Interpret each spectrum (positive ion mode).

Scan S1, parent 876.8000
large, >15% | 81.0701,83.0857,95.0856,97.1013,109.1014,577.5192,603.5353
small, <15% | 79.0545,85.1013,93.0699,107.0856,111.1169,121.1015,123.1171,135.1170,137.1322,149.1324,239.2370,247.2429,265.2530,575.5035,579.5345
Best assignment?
[M+NH4]+ of TG 52:2, C55H102O6 (rule-based lipid annotation). Sum composition; the individual chains are not resolved. Elutes at 18.2 min.
Peaks:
  m/z 79.0545 C6H7+
  m/z 81.0701 C6H9+
  m/z 83.0857 C6H11+
  m/z 85.1013 C6H13+
  m/z 93.0699 C7H9+
  m/z 95.0856 C7H11+
  m/z 97.1013 C7H13+
  m/z 107.0856 C8H11+
  m/z 109.1014 C8H13+
  m/z 111.1169 C8H15+
  m/z 121.1015 C9H13+
  m/z 123.1171 C9H15+
  m/z 135.1170 C10H15+
  m/z 149.1324 C11H17+
  m/z 239.2370 C16H31O+
  m/z 247.2429 C18H31+
  m/z 265.2530 C18H33O+
  m/z 575.5035 C37H67O4+
  m/z 577.5192 C37H69O4+
  m/z 579.5345 C37H71O4+
  m/z 603.5353 C39H71O4+

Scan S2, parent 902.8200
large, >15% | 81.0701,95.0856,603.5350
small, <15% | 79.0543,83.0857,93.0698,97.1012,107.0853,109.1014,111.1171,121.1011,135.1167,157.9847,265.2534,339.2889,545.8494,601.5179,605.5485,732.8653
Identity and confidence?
Level 3: TG 54:3 | C57H104O6 | [M+NH4]+. Elutes at 17.8 min.
Peaks:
  m/z 81.0701 C6H9+
  m/z 83.0857 C6H11+
  m/z 95.0856 C7H11+
  m/z 97.1012 C7H13+
  m/z 107.0853 C8H11+
  m/z 109.1014 C8H13+
  m/z 121.1011 C9H13+
  m/z 135.1167 C10H15+
  m/z 601.5179 C39H69O4+
  m/z 603.5350 C39H71O4+
  m/z 605.5485 C39H73O4+

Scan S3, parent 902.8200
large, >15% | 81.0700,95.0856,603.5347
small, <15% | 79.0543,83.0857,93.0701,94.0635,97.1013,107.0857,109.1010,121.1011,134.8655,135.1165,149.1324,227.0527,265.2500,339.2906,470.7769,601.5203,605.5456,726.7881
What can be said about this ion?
Level 3: TG 54:3 | C57H104O6 | [M+NH4]+. Elutes at 17.8 min.
Peaks:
  m/z 79.0543 C6H7+
  m/z 81.0700 C6H9+
  m/z 83.0857 C6H11+
  m/z 93.0701 C7H9+
  m/z 95.0856 C7H11+
  m/z 97.1013 C7H13+
  m/z 109.1010 C8H13+
  m/z 121.1011 C9H13+
  m/z 135.1165 C10H15+
  m/z 149.1324 C11H17+
  m/z 601.5203 C39H69O4+
  m/z 603.5347 C39H71O4+

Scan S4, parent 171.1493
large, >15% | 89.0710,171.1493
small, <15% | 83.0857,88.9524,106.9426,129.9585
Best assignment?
Likely formula C9H18N2O ([M+H]+, ion C9H19N2O+). Estimated probability 0.93. Elutes at 18.1 min.
Peaks:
  m/z 83.0857 C6H11+ (loss of C3H8N2O)
  m/z 89.0710 C3H9N2O+ (loss of C6H10)
  m/z 171.1493 precursor
Candidates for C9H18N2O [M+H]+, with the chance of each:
  2-amino-N-cyclohexylpropanamide, CC(N)C(=O)NC1CCCCC1 (8%)
  2-(methylamino)-N-(1-methylcyclopentyl)acetamide, CNCC(=O)NC1(C)CCCC1 (4%)
  1-Cyclohexyl-3-ethylurea, CCNC(=O)NC1CCCCC1 (4%)
  not listed (84%)

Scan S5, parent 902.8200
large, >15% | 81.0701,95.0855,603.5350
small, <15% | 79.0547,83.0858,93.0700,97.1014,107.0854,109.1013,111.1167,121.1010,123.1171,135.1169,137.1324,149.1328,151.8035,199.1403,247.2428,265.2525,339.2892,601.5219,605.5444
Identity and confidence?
Level 3: TG 54:3 | C57H104O6 | [M+NH4]+. Elutes at 17.8 min.
Peaks:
  m/z 81.0701 C6H9+
  m/z 83.0858 C6H11+
  m/z 93.0700 C7H9+
  m/z 95.0855 C7H11+
  m/z 97.1014 C7H13+
  m/z 109.1013 C8H13+
  m/z 111.1167 C8H15+
  m/z 121.1010 C9H13+
  m/z 135.1169 C10H15+
  m/z 149.1328 C11H17+
  m/z 265.2525 C18H33O+
  m/z 339.2892 C21H39O3+
  m/z 601.5219 C39H69O4+
  m/z 603.5350 C39H71O4+

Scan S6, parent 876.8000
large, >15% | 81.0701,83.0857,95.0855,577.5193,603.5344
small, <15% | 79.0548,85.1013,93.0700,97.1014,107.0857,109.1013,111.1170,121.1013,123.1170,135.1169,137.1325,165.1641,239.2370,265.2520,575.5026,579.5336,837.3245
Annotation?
Lipid: TG 52:2 (C55H102O6, [M+NH4]+). Elutes at 18.1 min.
Peaks:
  m/z 81.0701 C6H9+
  m/z 83.0857 C6H11+
  m/z 85.1013 C6H13+
  m/z 93.0700 C7H9+
  m/z 95.0855 C7H11+
  m/z 97.1014 C7H13+
  m/z 107.0857 C8H11+
  m/z 109.1013 C8H13+
  m/z 111.1170 C8H15+
  m/z 121.1013 C9H13+
  m/z 123.1170 C9H15+
  m/z 135.1169 C10H15+
  m/z 265.2520 C18H33O+
  m/z 575.5026 C37H67O4+
  m/z 577.5193 C37H69O4+
  m/z 579.5336 C37H71O4+
  m/z 603.5344 C39H71O4+

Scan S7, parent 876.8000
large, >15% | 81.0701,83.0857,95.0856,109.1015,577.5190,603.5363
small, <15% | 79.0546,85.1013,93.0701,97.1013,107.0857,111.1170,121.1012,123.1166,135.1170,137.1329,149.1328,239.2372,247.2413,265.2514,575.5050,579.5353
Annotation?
Lipid: TG 52:2 (C55H102O6, [M+NH4]+). Elutes at 17.8 min.
Peaks:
  m/z 79.0546 C6H7+
  m/z 81.0701 C6H9+
  m/z 83.0857 C6H11+
  m/z 85.1013 C6H13+
  m/z 93.0701 C7H9+
  m/z 95.0856 C7H11+
  m/z 97.1013 C7H13+
  m/z 109.1015 C8H13+
  m/z 111.1170 C8H15+
  m/z 121.1012 C9H13+
  m/z 123.1166 C9H15+
  m/z 135.1170 C10H15+
  m/z 577.5190 C37H69O4+
  m/z 579.5353 C37H71O4+
  m/z 603.5363 C39H71O4+

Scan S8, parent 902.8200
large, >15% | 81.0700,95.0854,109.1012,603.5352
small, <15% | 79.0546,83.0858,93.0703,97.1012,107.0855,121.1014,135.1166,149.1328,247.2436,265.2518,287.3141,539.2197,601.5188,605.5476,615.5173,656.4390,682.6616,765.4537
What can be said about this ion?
Level 3: TG 54:3 | C57H104O6 | [M+NH4]+. Elutes at 17.7 min.
Peaks:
  m/z 81.0700 C6H9+
  m/z 83.0858 C6H11+
  m/z 95.0854 C7H11+
  m/z 97.1012 C7H13+
  m/z 109.1012 C8H13+
  m/z 121.1014 C9H13+
  m/z 135.1166 C10H15+
  m/z 265.2518 C18H33O+
  m/z 601.5188 C39H69O4+
  m/z 603.5352 C39H71O4+

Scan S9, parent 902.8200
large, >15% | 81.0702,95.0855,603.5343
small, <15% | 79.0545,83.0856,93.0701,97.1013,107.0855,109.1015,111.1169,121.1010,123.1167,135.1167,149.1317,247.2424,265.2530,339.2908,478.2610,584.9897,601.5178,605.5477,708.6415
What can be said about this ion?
Level 3: TG 54:3 | C57H104O6 | [M+NH4]+. Elutes at 17.9 min.
Peaks:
  m/z 79.0545 C6H7+
  m/z 81.0702 C6H9+
  m/z 83.0856 C6H11+
  m/z 93.0701 C7H9+
  m/z 95.0855 C7H11+
  m/z 97.1013 C7H13+
  m/z 109.1015 C8H13+
  m/z 121.1010 C9H13+
  m/z 123.1167 C9H15+
  m/z 135.1167 C10H15+
  m/z 265.2530 C18H33O+
  m/z 601.5178 C39H69O4+
  m/z 603.5343 C39H71O4+

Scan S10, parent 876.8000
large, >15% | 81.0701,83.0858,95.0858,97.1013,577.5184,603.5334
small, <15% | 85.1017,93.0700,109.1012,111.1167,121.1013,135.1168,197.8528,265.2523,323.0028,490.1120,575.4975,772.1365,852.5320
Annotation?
[M+NH4]+ of TG 52:2, C55H102O6 (rule-based lipid annotation). Elutes at 17.5 min.
Peaks:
  m/z 81.0701 C6H9+
  m/z 83.0858 C6H11+
  m/z 85.1017 C6H13+
  m/z 93.0700 C7H9+
  m/z 95.0858 C7H11+
  m/z 97.1013 C7H13+
  m/z 109.1012 C8H13+
  m/z 121.1013 C9H13+
  m/z 135.1168 C10H15+
  m/z 265.2523 C18H33O+
  m/z 577.5184 C37H69O4+
  m/z 603.5334 C39H71O4+

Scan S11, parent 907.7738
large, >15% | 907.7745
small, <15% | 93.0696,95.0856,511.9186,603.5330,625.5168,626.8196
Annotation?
Best ion formula, uncertain: C57H104NaO6+. Elutes at 17.9 min.
Peaks:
  m/z 93.0696 C7H9+
  m/z 95.0856 C7H11+
  m/z 907.7745 precursor

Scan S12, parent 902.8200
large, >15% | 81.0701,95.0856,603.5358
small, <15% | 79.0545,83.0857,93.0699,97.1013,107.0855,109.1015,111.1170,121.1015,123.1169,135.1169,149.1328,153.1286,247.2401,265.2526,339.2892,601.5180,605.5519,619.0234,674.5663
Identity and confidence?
[M+NH4]+ of TG 54:3, C57H104O6 (rule-based lipid annotation). Elutes at 18.1 min.
Peaks:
  m/z 81.0701 C6H9+
  m/z 83.0857 C6H11+
  m/z 93.0699 C7H9+
  m/z 95.0856 C7H11+
  m/z 97.1013 C7H13+
  m/z 109.1015 C8H13+
  m/z 121.1015 C9H13+
  m/z 135.1169 C10H15+
  m/z 149.1328 C11H17+
  m/z 265.2526 C18H33O+
  m/z 601.5180 C39H69O4+
  m/z 603.5358 C39H71O4+
  m/z 605.5519 C39H73O4+

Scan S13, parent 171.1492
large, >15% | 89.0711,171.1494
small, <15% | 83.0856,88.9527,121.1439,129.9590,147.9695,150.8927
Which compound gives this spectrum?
Likely formula C9H18N2O ([M+H]+, ion C9H19N2O+). Estimated probability 0.93. Elutes at 18.0 min.
Peaks:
  m/z 83.0856 C6H11+ (loss of C3H8N2O)
  m/z 89.0711 C3H9N2O+ (loss of C6H10)
  m/z 171.1494 precursor
Candidates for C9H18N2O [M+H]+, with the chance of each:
  2-amino-N-cyclohexylpropanamide, CC(N)C(=O)NC1CCCCC1 (8%)
  2-(methylamino)-N-(1-methylcyclopentyl)acetamide, CNCC(=O)NC1(C)CCCC1 (4%)
  1-Cyclohexyl-3-ethylurea, CCNC(=O)NC1CCCCC1 (4%)
  not listed (84%)

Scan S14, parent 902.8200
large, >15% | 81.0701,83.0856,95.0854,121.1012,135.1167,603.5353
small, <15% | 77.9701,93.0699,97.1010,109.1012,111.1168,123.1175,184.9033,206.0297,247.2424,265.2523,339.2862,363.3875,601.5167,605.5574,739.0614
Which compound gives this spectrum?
Lipid: TG 54:3 (C57H104O6, [M+NH4]+). Only the total of carbons and double bonds is known. Elutes at 17.7 min.
Peaks:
  m/z 81.0701 C6H9+
  m/z 83.0856 C6H11+
  m/z 93.0699 C7H9+
  m/z 95.0854 C7H11+
  m/z 97.1010 C7H13+
  m/z 109.1012 C8H13+
  m/z 121.1012 C9H13+
  m/z 135.1167 C10H15+
  m/z 265.2523 C18H33O+
  m/z 601.5167 C39H69O4+
  m/z 603.5353 C39H71O4+

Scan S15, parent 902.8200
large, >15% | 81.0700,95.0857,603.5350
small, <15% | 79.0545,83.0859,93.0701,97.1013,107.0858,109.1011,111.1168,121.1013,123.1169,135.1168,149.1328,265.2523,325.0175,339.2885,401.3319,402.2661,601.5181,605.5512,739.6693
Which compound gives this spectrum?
Level 3: TG 54:3 | C57H104O6 | [M+NH4]+. Elutes at 17.9 min.
Peaks:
  m/z 81.0700 C6H9+
  m/z 83.0859 C6H11+
  m/z 95.0857 C7H11+
  m/z 97.1013 C7H13+
  m/z 109.1011 C8H13+
  m/z 111.1168 C8H15+
  m/z 121.1013 C9H13+
  m/z 135.1168 C10H15+
  m/z 149.1328 C11H17+
  m/z 265.2523 C18H33O+
  m/z 601.5181 C39H69O4+
  m/z 603.5350 C39H71O4+
  m/z 605.5512 C39H73O4+

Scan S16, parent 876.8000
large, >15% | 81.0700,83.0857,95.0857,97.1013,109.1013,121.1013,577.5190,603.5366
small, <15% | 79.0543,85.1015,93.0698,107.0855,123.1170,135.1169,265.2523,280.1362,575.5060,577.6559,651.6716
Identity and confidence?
Level 3: TG 52:2 | C55H102O6 | [M+NH4]+. Elutes at 17.6 min.
Peaks:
  m/z 79.0543 C6H7+
  m/z 81.0700 C6H9+
  m/z 83.0857 C6H11+
  m/z 85.1015 C6H13+
  m/z 93.0698 C7H9+
  m/z 95.0857 C7H11+
  m/z 97.1013 C7H13+
  m/z 109.1013 C8H13+
  m/z 121.1013 C9H13+
  m/z 123.1170 C9H15+
  m/z 135.1169 C10H15+
  m/z 265.2523 C18H33O+
  m/z 575.5060 C37H67O4+
  m/z 577.5190 C37H69O4+
  m/z 603.5366 C39H71O4+

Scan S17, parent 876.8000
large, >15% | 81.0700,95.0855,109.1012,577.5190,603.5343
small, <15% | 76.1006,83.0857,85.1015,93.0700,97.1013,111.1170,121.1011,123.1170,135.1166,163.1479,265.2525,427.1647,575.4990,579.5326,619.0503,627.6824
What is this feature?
triacylglycerol; TG 52:2; C55H102O6; [M+NH4]+. Sum composition; the individual chains are not resolved. Elutes at 17.7 min.
Peaks:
  m/z 81.0700 C6H9+
  m/z 83.0857 C6H11+
  m/z 93.0700 C7H9+
  m/z 95.0855 C7H11+
  m/z 97.1013 C7H13+
  m/z 109.1012 C8H13+
  m/z 121.1011 C9H13+
  m/z 135.1166 C10H15+
  m/z 265.2525 C18H33O+
  m/z 577.5190 C37H69O4+
  m/z 603.5343 C39H71O4+

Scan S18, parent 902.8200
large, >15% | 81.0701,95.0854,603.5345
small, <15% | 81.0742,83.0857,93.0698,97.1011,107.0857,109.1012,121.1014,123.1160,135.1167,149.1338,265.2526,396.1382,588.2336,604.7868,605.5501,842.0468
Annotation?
Lipid: TG 54:3 (C57H104O6, [M+NH4]+). Elutes at 17.6 min.
Peaks:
  m/z 81.0701 C6H9+
  m/z 83.0857 C6H11+
  m/z 95.0854 C7H11+
  m/z 97.1011 C7H13+
  m/z 109.1012 C8H13+
  m/z 121.1014 C9H13+
  m/z 135.1167 C10H15+
  m/z 265.2526 C18H33O+
  m/z 603.5345 C39H71O4+
  m/z 605.5501 C39H73O4+

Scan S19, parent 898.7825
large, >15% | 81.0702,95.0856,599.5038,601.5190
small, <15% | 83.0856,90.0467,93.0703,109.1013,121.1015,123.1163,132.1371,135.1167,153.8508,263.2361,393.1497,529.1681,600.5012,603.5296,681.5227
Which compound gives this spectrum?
triacylglycerol; TG 54:5; C57H100O6; [M+NH4]+. Elutes at 18.1 min.
Peaks:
  m/z 81.0702 C6H9+
  m/z 83.0856 C6H11+
  m/z 93.0703 C7H9+
  m/z 95.0856 C7H11+
  m/z 109.1013 C8H13+
  m/z 121.1015 C9H13+
  m/z 123.1163 C9H15+
  m/z 135.1167 C10H15+
  m/z 599.5038 C39H67O4+
  m/z 600.5012 C38H66NO4+
  m/z 601.5190 C39H69O4+

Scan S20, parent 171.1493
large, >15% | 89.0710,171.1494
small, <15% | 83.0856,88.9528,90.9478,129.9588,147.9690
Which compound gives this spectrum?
Likely formula C9H18N2O ([M+H]+, ion C9H19N2O+). Estimated probability 0.93. Elutes at 17.6 min.
Peaks:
  m/z 83.0856 C6H11+ (loss of C3H8N2O)
  m/z 89.0710 C3H9N2O+ (loss of C6H10)
  m/z 171.1494 precursor
Candidates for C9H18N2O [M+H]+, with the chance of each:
  2-amino-N-cyclohexylpropanamide, CC(N)C(=O)NC1CCCCC1 (8%)
  2-(methylamino)-N-(1-methylcyclopentyl)acetamide, CNCC(=O)NC1(C)CCCC1 (4%)
  1-Cyclohexyl-3-ethylurea, CCNC(=O)NC1CCCCC1 (4%)
  not listed (84%)

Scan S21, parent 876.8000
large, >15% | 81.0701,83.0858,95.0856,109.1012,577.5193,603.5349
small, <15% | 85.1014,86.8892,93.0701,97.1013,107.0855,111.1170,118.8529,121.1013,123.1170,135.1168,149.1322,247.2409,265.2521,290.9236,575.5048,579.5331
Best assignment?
triacylglycerol; TG 52:2; C55H102O6; [M+NH4]+. Elutes at 18.0 min.
Peaks:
  m/z 81.0701 C6H9+
  m/z 83.0858 C6H11+
  m/z 85.1014 C6H13+
  m/z 93.0701 C7H9+
  m/z 95.0856 C7H11+
  m/z 97.1013 C7H13+
  m/z 109.1012 C8H13+
  m/z 121.1013 C9H13+
  m/z 123.1170 C9H15+
  m/z 135.1168 C10H15+
  m/z 265.2521 C18H33O+
  m/z 575.5048 C37H67O4+
  m/z 577.5193 C37H69O4+
  m/z 603.5349 C39H71O4+

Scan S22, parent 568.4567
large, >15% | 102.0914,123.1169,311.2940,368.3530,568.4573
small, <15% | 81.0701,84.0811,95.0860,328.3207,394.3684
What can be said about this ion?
Composition C33H62NO6+; not identified further. Likely class: Fatty Acyls. Estimated probability 0.99. Elutes at 18.0 min.
Peaks:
  m/z 81.0701 C6H9+
  m/z 84.0811 C5H10N+
  m/z 102.0914 C5H12NO+
  m/z 123.1169 C9H15+
  m/z 311.2940 C20H39O2+
  m/z 368.3530 C23H46NO2+
  m/z 568.4573 precursor

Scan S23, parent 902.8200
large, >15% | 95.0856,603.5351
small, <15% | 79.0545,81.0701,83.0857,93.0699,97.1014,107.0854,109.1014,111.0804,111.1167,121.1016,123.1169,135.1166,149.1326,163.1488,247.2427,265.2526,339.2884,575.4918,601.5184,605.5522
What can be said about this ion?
[M+NH4]+ of TG 54:3, C57H104O6 (rule-based lipid annotation). Elutes at 18.1 min.
Peaks:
  m/z 79.0545 C6H7+
  m/z 81.0701 C6H9+
  m/z 83.0857 C6H11+
  m/z 93.0699 C7H9+
  m/z 95.0856 C7H11+
  m/z 97.1014 C7H13+
  m/z 109.1014 C8H13+
  m/z 121.1016 C9H13+
  m/z 135.1166 C10H15+
  m/z 149.1326 C11H17+
  m/z 265.2526 C18H33O+
  m/z 601.5184 C39H69O4+
  m/z 603.5351 C39H71O4+
  m/z 605.5522 C39H73O4+

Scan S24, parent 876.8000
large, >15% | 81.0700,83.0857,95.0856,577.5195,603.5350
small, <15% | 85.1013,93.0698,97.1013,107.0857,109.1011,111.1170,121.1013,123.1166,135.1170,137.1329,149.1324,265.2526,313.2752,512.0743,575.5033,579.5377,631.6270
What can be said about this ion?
triacylglycerol; TG 52:2; C55H102O6; [M+NH4]+. Elutes at 17.9 min.
Peaks:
  m/z 81.0700 C6H9+
  m/z 83.0857 C6H11+
  m/z 85.1013 C6H13+
  m/z 93.0698 C7H9+
  m/z 95.0856 C7H11+
  m/z 97.1013 C7H13+
  m/z 109.1011 C8H13+
  m/z 121.1013 C9H13+
  m/z 123.1166 C9H15+
  m/z 135.1170 C10H15+
  m/z 265.2526 C18H33O+
  m/z 575.5033 C37H67O4+
  m/z 577.5195 C37H69O4+
  m/z 603.5350 C39H71O4+

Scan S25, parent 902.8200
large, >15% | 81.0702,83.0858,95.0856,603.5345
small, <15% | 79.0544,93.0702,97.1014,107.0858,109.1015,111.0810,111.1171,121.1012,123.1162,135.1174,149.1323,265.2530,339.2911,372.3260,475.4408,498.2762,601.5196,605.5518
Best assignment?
Level 3: TG 54:3 | C57H104O6 | [M+NH4]+. Elutes at 18.0 min.
Peaks:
  m/z 81.0702 C6H9+
  m/z 83.0858 C6H11+
  m/z 93.0702 C7H9+
  m/z 95.0856 C7H11+
  m/z 97.1014 C7H13+
  m/z 109.1015 C8H13+
  m/z 121.1012 C9H13+
  m/z 135.1174 C10H15+
  m/z 265.2530 C18H33O+
  m/z 601.5196 C39H69O4+
  m/z 603.5345 C39H71O4+
  m/z 605.5518 C39H73O4+

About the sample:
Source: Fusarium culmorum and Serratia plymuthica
Mass spectrometer: Q-Exactive
Preparation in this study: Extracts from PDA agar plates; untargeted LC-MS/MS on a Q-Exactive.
Treatment: co-culture interaction zone
Medium: PDA agar
Dataset: Fusarium - Serratia Interaction
